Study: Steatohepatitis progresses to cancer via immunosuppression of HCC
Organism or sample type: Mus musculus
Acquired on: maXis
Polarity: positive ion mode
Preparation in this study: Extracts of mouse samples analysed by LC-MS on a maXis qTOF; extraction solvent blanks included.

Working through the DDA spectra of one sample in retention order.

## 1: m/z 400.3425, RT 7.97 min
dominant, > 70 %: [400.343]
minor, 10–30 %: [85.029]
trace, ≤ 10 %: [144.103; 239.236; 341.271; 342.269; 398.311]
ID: Fragments are those of a acylcarnitine. Mass fits CAR 16:0, C23H45NO4, as [M+H]+.
Annotated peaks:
85.029 C4H5O2+
239.236 C16H31O+
341.271 C20H37O4+
400.343 C23H46NO4+ precursor

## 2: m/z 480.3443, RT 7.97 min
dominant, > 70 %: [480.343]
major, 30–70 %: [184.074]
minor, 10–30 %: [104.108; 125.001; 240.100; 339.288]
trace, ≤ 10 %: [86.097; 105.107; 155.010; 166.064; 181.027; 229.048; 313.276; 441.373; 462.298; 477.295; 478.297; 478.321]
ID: C24H51NO6P+; most likely C24H50NO6P as [M+H]+. No structure assigned. Likely class: Glycerophospholipids. Estimated probability 0.92.
Annotated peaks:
86.097 C5H12N+
104.108 C5H14NO+
125.001 C2H6O4P+
155.010 C3H8O5P+
166.064 C5H13NO3P+
181.027 C5H10O5P+
184.074 C5H15NO4P+
240.100 C8H19NO5P+
339.288 C21H39O3+
480.343 C24H51NO6P+ precursor

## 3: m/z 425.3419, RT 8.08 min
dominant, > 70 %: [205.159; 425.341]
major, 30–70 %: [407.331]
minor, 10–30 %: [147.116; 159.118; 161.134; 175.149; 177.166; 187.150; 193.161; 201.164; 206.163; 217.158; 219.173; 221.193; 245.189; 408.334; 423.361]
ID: Ion formula C29H45O2+; adduct and structure open. Likely class: Prenol lipids. Estimated probability 1.00.
Annotated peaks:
147.116 C11H15+
159.118 C12H15+
161.134 C12H17+
175.149 C13H19+
187.150 C14H19+
201.164 C15H21+
205.159 C14H21O+
217.158 C15H21O+
245.189 C17H25O+
407.331 C29H43O+
425.341 C29H45O2+ precursor

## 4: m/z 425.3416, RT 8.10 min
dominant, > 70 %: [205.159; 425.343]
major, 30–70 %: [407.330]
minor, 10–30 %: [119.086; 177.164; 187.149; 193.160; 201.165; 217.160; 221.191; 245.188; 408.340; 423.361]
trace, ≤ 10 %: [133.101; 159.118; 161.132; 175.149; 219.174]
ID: Ion formula C29H45O2+; adduct and structure open. Estimated probability 0.93.
Annotated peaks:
119.086 C9H11+
133.101 C10H13+
159.118 C12H15+
161.132 C12H17+
175.149 C13H19+
177.164 C13H21+
187.149 C14H19+
193.160 C13H21O+
201.165 C15H21+
205.159 C14H21O+
217.160 C15H21O+
219.174 C15H23O+
221.191 C15H25O+
407.330 C29H43O+
408.340 C29H44O+•
425.343 C29H45O2+ precursor

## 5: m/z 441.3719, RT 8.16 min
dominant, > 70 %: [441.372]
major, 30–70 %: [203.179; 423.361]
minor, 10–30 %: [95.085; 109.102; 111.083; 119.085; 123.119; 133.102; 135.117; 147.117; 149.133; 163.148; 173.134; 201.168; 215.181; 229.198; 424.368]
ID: Ion formula C30H49O2+; adduct and structure open. Estimated probability 1.00.
Annotated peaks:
95.085 C7H11+
109.102 C8H13+
119.085 C9H11+
133.102 C10H13+
135.117 C10H15+
147.117 C11H15+
149.133 C11H17+
163.148 C12H19+
203.179 C15H23+
215.181 C16H23+
423.361 C30H47O+
424.368 C30H48O+•
441.372 C30H49O2+ precursor
